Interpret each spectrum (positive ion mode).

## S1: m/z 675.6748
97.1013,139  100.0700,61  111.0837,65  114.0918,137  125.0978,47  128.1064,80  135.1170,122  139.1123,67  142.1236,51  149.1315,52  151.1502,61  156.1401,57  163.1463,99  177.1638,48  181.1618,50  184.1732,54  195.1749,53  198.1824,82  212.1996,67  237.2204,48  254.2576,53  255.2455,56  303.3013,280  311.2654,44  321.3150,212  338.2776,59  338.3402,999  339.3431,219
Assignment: Ion formula C44H87N2O2+; adduct and structure open. RT = 580 s.
Peak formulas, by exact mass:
- 338.3402 C22H44NO+
- 321.3150 C22H41O+
- 303.3013 C17H39N2O2+
- 237.2204 C16H29O+
- 195.1749 C13H23O+
- 177.1638 C13H21+
- 149.1315 C11H17+
- 142.1236 C8H16NO+
- 139.1123 C9H15O+
- 135.1170 C10H15+
- 128.1064 C7H14NO+
- 114.0918 C6H12NO+
- 97.1013 C7H13+

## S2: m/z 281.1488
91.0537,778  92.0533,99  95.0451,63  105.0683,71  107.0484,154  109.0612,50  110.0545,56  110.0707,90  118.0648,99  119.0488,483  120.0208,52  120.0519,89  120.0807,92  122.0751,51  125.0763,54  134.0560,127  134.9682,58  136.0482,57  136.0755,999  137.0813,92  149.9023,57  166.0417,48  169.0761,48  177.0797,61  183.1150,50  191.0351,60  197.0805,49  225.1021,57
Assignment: C14H21N2O4+; most likely C14H20N2O4 as [M+H]+. No structure assigned. Likely class: Carboxylic acids and derivatives. RT = 118 s.
Peak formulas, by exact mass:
- 197.0805 C10H13O4+ loss of C4H8N2
- 169.0761 C11H9N2+
- 136.0755 C8H10NO+
- 120.0807 C8H10N+
- 119.0488 C8H7O+
- 118.0648 C8H8N+
- 109.0612 C2H9N2O3+
- 107.0484 C7H7O+
- 91.0537 C7H7+

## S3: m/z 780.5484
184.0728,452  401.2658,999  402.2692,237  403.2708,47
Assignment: C44H79NO8P+; most likely C44H78NO8P as [M+H]+. No structure assigned. Likely class: Glycerophospholipids. RT = 463 s.
Peak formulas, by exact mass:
- 401.2658 C18H42O7P+
- 184.0728 C5H15NO4P+

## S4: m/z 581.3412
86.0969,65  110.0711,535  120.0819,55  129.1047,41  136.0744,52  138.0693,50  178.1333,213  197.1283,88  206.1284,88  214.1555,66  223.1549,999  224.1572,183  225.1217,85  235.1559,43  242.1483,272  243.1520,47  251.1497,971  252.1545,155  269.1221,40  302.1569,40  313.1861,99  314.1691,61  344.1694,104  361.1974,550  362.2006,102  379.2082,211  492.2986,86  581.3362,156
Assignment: C26H45N8O7+; most likely C26H44N8O7 as [M+H]+. No structure assigned. Likely class: Polypeptides. RT = 194 s.
Candidates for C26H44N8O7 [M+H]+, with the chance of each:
- CC(C)CC(NC(=O)C(N)Cc1cnc[nH]1)C(=O)NC(CCC(N)=O)C(=O)NC(CC(C)C)C(=O)NC(C)C(=O)O (in silico) (0.08)
- CC(C)CC(N)C(=O)NC(Cc1cnc[nH]1)C(=O)NC(CCC(N)=O)C(=O)NC(CC(C)C)C(=O)NC(C)C(=O)O (in silico) (0.04)
- something else (0.88)
Peak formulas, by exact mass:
- 581.3362 C26H45N8O7+ precursor
- 379.2082 C17H27N6O4+
- 313.1861 C14H25N4O4+
- 302.1569 C10H20N7O4+
- 242.1483 C9H18N6O2+•
- 235.1559 C12H19N4O+
- 214.1555 C10H20N3O2+
- 206.1284 C11H16N3O+
- 197.1283 C10H17N2O2+
- 178.1333 C10H16N3+
- 110.0711 C5H8N3+
- 86.0969 C5H12N+

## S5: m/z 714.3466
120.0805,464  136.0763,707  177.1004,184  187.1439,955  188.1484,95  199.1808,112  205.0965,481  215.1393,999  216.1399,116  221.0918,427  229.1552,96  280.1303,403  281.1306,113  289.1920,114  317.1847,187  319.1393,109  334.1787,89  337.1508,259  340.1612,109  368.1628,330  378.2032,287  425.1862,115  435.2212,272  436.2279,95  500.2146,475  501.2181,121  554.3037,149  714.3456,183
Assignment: C34H48N7O10+; most likely C34H47N7O10 as [M+H]+. No structure assigned. RT = 227 s.
Peak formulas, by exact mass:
- 714.3456 C34H48N7O10+ precursor
- 554.3037 C25H42N6O8+•
- 500.2146 C24H30N5O7+
- 289.1920 C17H25N2O2+
- 229.1552 C11H21N2O3+
- 221.0918 C11H13N2O3+
- 215.1393 C10H19N2O3+
- 205.0965 C11H13N2O2+
- 199.1808 C11H23N2O+
- 187.1439 C9H19N2O2+
- 136.0763 C8H10NO+
- 120.0805 C8H10N+

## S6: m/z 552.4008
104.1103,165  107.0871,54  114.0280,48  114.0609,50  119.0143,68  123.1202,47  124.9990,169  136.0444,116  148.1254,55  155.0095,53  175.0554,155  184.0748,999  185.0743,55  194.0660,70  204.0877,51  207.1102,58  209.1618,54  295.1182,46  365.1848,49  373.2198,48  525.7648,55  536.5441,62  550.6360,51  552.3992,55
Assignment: C28H59NO7P+; most likely C28H58NO7P as [M+H]+. No structure assigned. Likely class: Glycerophospholipids. RT = 499 s.
Peak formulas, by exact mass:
- 552.3992 C28H59NO7P+ precursor
- 184.0748 C12H10NO+
- 155.0095 C3H8O5P+
- 124.9990 C2H6O4P+

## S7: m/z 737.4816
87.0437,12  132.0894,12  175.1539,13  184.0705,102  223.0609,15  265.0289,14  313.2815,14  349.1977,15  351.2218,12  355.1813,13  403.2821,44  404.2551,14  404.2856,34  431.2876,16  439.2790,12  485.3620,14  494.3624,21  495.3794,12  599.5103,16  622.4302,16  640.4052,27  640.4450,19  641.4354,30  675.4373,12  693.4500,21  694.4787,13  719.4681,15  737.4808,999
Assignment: Formula C40H62FN8O2P ([M+H]+), rings plus double bonds: 14. No structure assigned. RT = 494 s.
Peak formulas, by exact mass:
- 737.4808 C40H63FN8O2P+ precursor
- 694.4787 C38H63N8O2P+•
- 675.4373 C38H58N7O2P+•
- 640.4450 C35H59N7O2P+ loss of C5H4FN
- 640.4052 C35H54FN6O2P+•

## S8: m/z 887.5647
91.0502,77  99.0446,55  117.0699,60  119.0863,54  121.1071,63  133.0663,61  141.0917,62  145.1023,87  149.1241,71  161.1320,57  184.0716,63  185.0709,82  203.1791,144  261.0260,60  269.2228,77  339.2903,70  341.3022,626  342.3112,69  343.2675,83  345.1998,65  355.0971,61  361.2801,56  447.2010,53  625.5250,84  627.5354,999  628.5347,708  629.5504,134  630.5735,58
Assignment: C47H84O13P+; most likely C47H83O13P as [M+H]+. No structure assigned. Likely class: Glycerophospholipids. RT = 797 s.
Peak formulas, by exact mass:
- 629.5504 C41H73O4+
- 627.5354 C41H71O4+
- 355.0971 C23H15O4+
- 339.2903 C21H39O3+
- 203.1791 C15H23+
- 161.1320 C12H17+
- 141.0917 C8H13O2+
- 119.0863 C9H11+
- 117.0699 C9H9+
- 99.0446 C5H7O2+

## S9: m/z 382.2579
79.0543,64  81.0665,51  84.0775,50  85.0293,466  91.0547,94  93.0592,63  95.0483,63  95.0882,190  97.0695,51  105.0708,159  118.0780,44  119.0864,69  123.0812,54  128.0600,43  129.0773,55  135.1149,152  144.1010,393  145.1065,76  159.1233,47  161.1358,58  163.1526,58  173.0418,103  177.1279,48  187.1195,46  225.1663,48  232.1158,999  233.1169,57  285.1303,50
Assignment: [M+H]+ of CAR 14:3;O, C21H35NO5 (rule-based lipid annotation). RT = 332 s.
Peak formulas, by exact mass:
- 177.1279 C12H17O+
- 144.1010 C7H14NO2+
- 123.0812 C8H11O+
- 119.0864 C9H11+
- 105.0708 C8H9+
- 95.0483 C6H7O+
- 91.0547 C7H7+
- 85.0293 C4H5O2+
- 79.0543 C6H7+

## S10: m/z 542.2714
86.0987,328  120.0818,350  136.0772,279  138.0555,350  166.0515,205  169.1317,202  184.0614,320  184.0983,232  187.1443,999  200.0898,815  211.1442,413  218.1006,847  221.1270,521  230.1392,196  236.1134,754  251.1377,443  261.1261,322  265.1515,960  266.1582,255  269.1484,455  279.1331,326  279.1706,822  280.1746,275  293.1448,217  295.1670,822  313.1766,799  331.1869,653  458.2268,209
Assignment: C25H40N3O10+; most likely C25H39N3O10 as [M+H]+. No structure assigned. RT = 206 s.
Candidates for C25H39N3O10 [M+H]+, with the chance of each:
- CC(C)CC(NC(=O)C(NCC(=O)C(O)C(O)C(O)CO)C(C)O)C(=O)NC(Cc1ccccc1)C(=O)O (in silico) (0.18)
- CCC(C)C(NC(=O)C(NCC(=O)C(O)C(O)C(O)CO)C(C)O)C(=O)NC(Cc1ccccc1)C(=O)O (in silico) (0.03)
- something else (0.79)
Peak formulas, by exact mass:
- 458.2268 C24H32N3O6+ loss of CH8O4
- 331.1869 C15H27N2O6+
- 313.1766 C15H25N2O5+
- 295.1670 C18H21N3O+•
- 279.1706 C15H23N2O3+
- 279.1331 C14H19N2O4+
- 269.1484 C13H21N2O4+
- 266.1582 C11H24NO6+
- 251.1377 C13H19N2O3+
- 236.1134 C9H18NO6+
- 230.1392 C11H20NO4+
- 211.1442 C11H19N2O2+
- 187.1443 C9H19N2O2+
- 184.0614 C8H10NO4+
- 138.0555 C7H8NO2+

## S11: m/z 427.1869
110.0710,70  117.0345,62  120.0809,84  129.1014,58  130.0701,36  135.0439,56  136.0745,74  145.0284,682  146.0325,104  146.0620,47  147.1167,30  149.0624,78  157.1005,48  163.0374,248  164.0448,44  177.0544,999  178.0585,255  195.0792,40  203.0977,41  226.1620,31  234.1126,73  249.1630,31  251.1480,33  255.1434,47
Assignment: C23H27N2O6+; most likely C23H26N2O6 as [M+H]+. No structure assigned. RT = 247 s.
Candidates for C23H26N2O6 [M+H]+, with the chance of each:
- COc1cc(C=CC(=O)NCCCCNC(=O)C=Cc2ccc(O)c(O)c2)ccc1O (in silico) (0.20)
- something else (0.80)
Peak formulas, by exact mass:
- 234.1126 C13H16NO3+
- 177.0544 C10H9O3+
- 157.1005 C12H13+
- 145.0284 C9H5O2+
- 135.0439 C8H7O2+
- 129.1014 C6H13N2O+
- 120.0809 C8H10N+
- 117.0345 C8H5O+

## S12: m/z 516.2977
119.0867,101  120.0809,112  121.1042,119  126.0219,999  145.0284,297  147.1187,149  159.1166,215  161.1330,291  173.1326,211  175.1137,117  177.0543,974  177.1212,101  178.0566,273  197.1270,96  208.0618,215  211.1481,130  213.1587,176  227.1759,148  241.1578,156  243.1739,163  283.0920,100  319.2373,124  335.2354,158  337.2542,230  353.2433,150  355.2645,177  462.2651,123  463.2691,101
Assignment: Ion formula C26H46NO7S+; adduct and structure open. RT = 259 s.
Candidates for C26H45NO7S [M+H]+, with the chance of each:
- taurohyocholic acid, CC(CCC(=O)NCCS(=O)(=O)O)C1CCC2C3C(O)C(O)C4CC(O)CCC4(C)C3CCC12C (0.07)
- CC(CCC(=O)NCCS(=O)(=O)O)C1CCC2C3(O)CCC4CC(O)CCC4(C)C3CC(O)C12C (0.06)
- something else (0.87)
Peak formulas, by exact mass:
- 335.2354 C24H31O+
- 243.1739 C17H23O+
- 241.1578 C17H21O+
- 211.1481 C16H19+
- 177.0543 C10H9O3+
- 173.1326 C13H17+
- 161.1330 C12H17+
- 159.1166 C12H15+
- 145.0284 C9H5O2+
- 126.0219 C2H8NO3S+
- 120.0809 C8H10N+

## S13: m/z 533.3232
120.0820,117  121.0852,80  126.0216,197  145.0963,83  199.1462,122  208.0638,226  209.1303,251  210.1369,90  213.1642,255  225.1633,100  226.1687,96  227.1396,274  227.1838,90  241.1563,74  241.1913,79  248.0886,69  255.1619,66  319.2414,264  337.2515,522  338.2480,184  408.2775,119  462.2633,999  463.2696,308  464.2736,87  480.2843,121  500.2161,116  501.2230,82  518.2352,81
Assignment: [M+NH4]+ of C26H45NO7S: Taurocholic acid, CC(CCC(=O)NCCS(=O)(=O)O)C1CCC2C3C(O)CC4CC(O)CCC4(C)C3CC(O)C12C, or an isomer much like it. Likely class: Steroids and steroid derivatives. RT = 273 s.
Candidates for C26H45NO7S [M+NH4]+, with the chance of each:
- Taurocholic acid, CC(CCC(=O)NCCS(=O)(=O)O)C1CCC2C3C(O)CC4CC(O)CCC4(C)C3CC(O)C12C (0.48)
- CC(CCC(=O)NCCS(=O)(=O)O)C1CCC2C3(O)CCC4CC(O)CCC4(C)C3CC(O)C12C (0.12)
- CC1CC(O)CC2CC(O)C3C(CC(O)C4(C)C(C(C)CCC(=O)NCCS(=O)(=O)O)CCC34)C12 (0.04)
- something else (0.36)
Peak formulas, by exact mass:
- 408.2775 C20H42NO5S+
- 338.2480 C23H32NO+
- 241.1913 C13H25N2O2+
- 227.1838 C14H27S+
- 227.1396 C11H19N2O3+
- 225.1633 C17H21+
- 213.1642 C16H21+
- 208.0638 C7H14NO4S+
- 145.0963 C6H13N2O2+
- 126.0216 C2H8NO3S+
- 121.0852 C5H13O3+

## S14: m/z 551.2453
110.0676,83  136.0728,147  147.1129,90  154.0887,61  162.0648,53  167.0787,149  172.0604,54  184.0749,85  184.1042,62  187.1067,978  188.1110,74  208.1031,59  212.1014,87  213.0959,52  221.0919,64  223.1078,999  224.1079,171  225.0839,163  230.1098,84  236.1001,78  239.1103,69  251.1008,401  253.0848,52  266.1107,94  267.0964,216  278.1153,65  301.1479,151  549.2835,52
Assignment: C24H35N6O9+; most likely C24H34N6O9 as [M+H]+. No structure assigned. Likely class: Polypeptides. RT = 159 s.
Candidates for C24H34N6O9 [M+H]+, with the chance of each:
- CC(NC(=O)C1CCCN1C(=O)C(CC(N)=O)NC(=O)C(Cc1ccc(O)cc1)NC(=O)C(N)CO)C(=O)O (in silico) (0.22)
- something else (0.78)
Peak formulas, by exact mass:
- 225.0839 C5H13N4O6+
- 224.1079 C15H14NO+
- 223.1078 C11H15N2O3+
- 221.0919 C11H13N2O3+
- 213.0959 C7H17O7+
- 208.1031 C5H14N5O4+
- 184.0749 C12H10NO+
- 172.0604 C7H10NO4+
- 147.1129 C6H15N2O2+

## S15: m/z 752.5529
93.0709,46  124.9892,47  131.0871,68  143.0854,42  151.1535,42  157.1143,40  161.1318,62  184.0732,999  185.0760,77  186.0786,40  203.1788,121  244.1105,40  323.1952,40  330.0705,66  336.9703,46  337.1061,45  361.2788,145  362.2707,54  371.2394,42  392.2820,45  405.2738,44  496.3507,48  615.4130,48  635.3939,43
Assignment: Level 4: C43H79NO7P+. RT = 482 s.
Peak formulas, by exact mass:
- 362.2707 C22H36NO3+
- 244.1105 C11H19NO3P+
- 203.1788 C15H23+
- 184.0732 C5H15NO4P+
- 161.1318 C12H17+
- 143.0854 C11H11+

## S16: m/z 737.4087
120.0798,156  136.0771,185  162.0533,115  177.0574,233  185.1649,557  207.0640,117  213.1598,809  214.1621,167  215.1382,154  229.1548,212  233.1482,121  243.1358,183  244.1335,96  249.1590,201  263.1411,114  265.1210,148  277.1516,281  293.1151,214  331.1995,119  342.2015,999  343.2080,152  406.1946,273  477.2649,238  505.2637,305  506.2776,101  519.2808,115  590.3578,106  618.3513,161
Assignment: C35H57N6O11+; most likely C35H56N6O11 as [M+H]+. No structure assigned. RT = 225 s.
Peak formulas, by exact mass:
- 618.3513 C31H48N5O8+
- 506.2776 C27H40NO8+
- 477.2649 C19H37N6O8+
- 342.2015 C16H28N3O5+
- 293.1151 C15H13N6O+
- 277.1516 C10H21N4O5+
- 263.1411 C17H17N3+•
- 249.1590 C14H21N2O2+
- 244.1335 C15H18NO2+
- 243.1358 C12H15N6+
- 229.1548 C11H21N2O3+
- 215.1382 C10H19N2O3+
- 213.1598 C11H21N2O2+
- 185.1649 C10H21N2O+
- 177.0574 C13H7N+•
- 162.0533 C7H6N4O+•
- 120.0798 C8H10N+

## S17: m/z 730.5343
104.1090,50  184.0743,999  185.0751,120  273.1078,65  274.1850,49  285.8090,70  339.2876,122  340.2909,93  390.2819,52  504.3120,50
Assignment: Fragments are those of a phosphatidylcholine. Mass fits PC 32:2, C40H76NO8P, as [M+H]+. Only the total of carbons and double bonds is known. RT = 582 s.
Peak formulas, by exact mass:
- 339.2876 C21H39O3+
- 184.0743 C5H15NO4P+

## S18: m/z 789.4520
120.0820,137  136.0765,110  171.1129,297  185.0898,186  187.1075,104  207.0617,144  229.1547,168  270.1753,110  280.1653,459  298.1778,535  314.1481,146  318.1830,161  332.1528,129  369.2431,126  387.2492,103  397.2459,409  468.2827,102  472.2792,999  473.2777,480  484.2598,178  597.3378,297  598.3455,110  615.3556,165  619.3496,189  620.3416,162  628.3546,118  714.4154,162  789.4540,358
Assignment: C38H61N8O10+; most likely C38H60N8O10 as [M+H]+. No structure assigned. Likely class: Polypeptides. RT = 247 s.
Peak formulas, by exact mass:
- 789.4540 C38H61N8O10+ precursor
- 714.4154 C36H56N7O8+ loss of C2H5NO2
- 628.3546 C29H50N5O10+
- 484.2598 C18H38N5O10+
- 369.2431 C24H33O3+
- 332.1528 C7H22N7O8+
- 280.1653 C14H22N3O3+
- 229.1547 C11H21N2O3+
- 187.1075 C8H15N2O3+
- 171.1129 C8H15N2O2+
- 136.0765 C8H10NO+

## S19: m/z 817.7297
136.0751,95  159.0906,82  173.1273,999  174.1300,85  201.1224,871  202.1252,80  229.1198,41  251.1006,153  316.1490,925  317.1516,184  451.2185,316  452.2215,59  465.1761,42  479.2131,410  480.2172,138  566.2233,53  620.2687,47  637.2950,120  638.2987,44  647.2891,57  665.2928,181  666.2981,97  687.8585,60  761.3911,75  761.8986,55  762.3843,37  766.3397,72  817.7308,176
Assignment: Unassigned. RT = 304 s

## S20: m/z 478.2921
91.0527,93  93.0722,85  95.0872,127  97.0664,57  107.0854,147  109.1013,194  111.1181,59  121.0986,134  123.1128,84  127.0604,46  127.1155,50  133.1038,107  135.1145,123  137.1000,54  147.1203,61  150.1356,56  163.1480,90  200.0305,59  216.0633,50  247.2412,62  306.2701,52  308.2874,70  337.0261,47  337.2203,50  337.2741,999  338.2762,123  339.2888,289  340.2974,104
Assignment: Fragments are those of a lysophosphatidylethanolamine. Mass fits LPE 18:2, C23H44NO7P, as [M+H]+. Double-bond position and branching are not determined. RT = 797 s.
Peak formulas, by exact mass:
- 339.2888 C21H39O3+
- 337.2741 C21H37O3+
- 247.2412 C18H31+
- 216.0633 C5H15NO6P+
- 163.1480 C12H19+
- 109.1013 C8H13+
- 107.0854 C8H11+

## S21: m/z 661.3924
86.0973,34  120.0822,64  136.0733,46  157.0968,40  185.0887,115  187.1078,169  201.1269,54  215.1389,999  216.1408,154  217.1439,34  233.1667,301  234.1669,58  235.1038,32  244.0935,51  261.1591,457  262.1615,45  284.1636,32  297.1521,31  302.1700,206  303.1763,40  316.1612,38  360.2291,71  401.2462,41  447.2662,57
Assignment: C33H53N6O8+; most likely C33H52N6O8 as [M+H]+. No structure assigned. Likely class: Polypeptides. RT = 240 s.
Candidates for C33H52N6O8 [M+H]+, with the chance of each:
- CC(C)CC(NC(=O)C(N)Cc1ccccc1)C(=O)NC(C(=O)NC(CO)C(=O)N1CCCC1C(=O)NC(C(=O)O)C(C)C)C(C)C (in silico) (0.09)
- CCC(C)C(NC(=O)C(N)Cc1ccccc1)C(=O)NC(C(=O)NC(CO)C(=O)N1CCCC1C(=O)NC(C(=O)O)C(C)C)C(C)C (in silico) (0.05)
- something else (0.86)
Peak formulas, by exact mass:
- 360.2291 C20H30N3O3+
- 302.1700 C13H24N3O5+
- 261.1591 C15H21N2O2+
- 244.0935 C9H14N3O5+
- 215.1389 C10H19N2O3+
- 201.1269 C14H17O+
- 187.1078 C8H15N2O3+
- 157.0968 C7H13N2O2+

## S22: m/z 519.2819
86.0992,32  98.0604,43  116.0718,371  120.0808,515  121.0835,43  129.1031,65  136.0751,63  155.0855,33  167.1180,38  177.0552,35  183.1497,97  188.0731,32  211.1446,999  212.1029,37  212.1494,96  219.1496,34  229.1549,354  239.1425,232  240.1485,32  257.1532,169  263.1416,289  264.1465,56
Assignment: Ion formula C26H39N4O7+; adduct and structure open. Likely class: Carboxylic acids and derivatives. RT = 219 s.
Peak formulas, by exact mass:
- 257.1532 C17H21O2+
- 239.1425 C17H19O+
- 229.1549 C11H21N2O3+
- 211.1446 C11H19N2O2+
- 183.1497 C10H19N2O+
- 136.0751 C8H10NO+
- 129.1031 C6H13N2O+
- 120.0808 C8H10N+
- 98.0604 C5H8NO+

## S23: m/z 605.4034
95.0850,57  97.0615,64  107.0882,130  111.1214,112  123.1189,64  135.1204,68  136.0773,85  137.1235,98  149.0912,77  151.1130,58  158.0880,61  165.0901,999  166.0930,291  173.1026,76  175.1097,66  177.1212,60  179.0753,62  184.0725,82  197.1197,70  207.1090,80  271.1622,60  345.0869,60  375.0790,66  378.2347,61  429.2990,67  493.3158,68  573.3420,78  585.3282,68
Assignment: Ion formula C35H57O8+; adduct and structure open. RT = 372 s.
Peak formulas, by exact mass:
- 493.3158 C28H45O7+
- 429.2990 C27H41O4+
- 165.0901 C10H13O2+
- 95.0850 C7H11+

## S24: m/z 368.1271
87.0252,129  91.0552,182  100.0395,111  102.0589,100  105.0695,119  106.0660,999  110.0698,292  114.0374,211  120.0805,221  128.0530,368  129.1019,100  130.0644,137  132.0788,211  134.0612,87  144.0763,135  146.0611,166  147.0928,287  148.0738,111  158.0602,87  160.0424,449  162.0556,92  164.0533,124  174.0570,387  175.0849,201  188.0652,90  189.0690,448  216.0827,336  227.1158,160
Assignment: C16H22N3O5S+; most likely C16H21N3O5S as [M+H]+. No structure assigned. Likely class: Carboxylic acids and derivatives. RT = 153 s.
Candidates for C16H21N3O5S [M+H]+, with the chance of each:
- CC1(C)SC(C(NC(=O)C(N)c2ccccc2)C(=O)O)NC1C(=O)O (0.48)
- something else (0.52)
Peak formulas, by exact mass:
- 227.1158 C11H17NO4+•
- 164.0533 C9H10NS+
- 162.0556 C9H8NO2+
- 160.0424 C6H10NO2S+
- 158.0602 C10H8NO+
- 144.0763 C5H10N3O2+
- 130.0644 C9H8N+
- 129.1019 C6H13N2O+
- 128.0530 C6H10NS+
- 120.0805 C8H10N+
- 114.0374 C5H8NS+
- 106.0660 C7H8N+
- 105.0695 C8H9+
- 100.0395 C4H6NO2+
- 91.0552 C7H7+

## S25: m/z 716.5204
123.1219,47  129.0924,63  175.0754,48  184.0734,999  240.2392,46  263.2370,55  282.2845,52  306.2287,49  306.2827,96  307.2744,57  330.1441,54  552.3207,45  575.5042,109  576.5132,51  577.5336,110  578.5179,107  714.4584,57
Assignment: Ion formula C39H75NO8P+; adduct and structure open. Likely class: Glycerophospholipids. RT = 514 s.
Peak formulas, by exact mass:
- 576.5132 C33H71NO4P+
- 575.5042 C37H67O4+
- 306.2287 C15H32NO5+
- 263.2370 C18H31O+
- 184.0734 C5H15NO4P+
- 175.0754 C11H11O2+

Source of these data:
Organism or sample type: Mus musculus
Instrument: maXis
Study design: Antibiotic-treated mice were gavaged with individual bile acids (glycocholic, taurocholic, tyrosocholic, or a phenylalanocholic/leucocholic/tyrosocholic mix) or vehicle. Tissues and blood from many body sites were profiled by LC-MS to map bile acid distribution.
Sample metadata: extract: methanol-water (7:3); health: healthy; method: C18 reverse phase, ESI positive, maXis Impact HD; treatment: gavage of Glycocholic acid; material: caecum; background: antibiotic treated (ampicillin, vancomycin, neomycin, metronidazole)
Dataset: Antibiotic Mice All Tissue
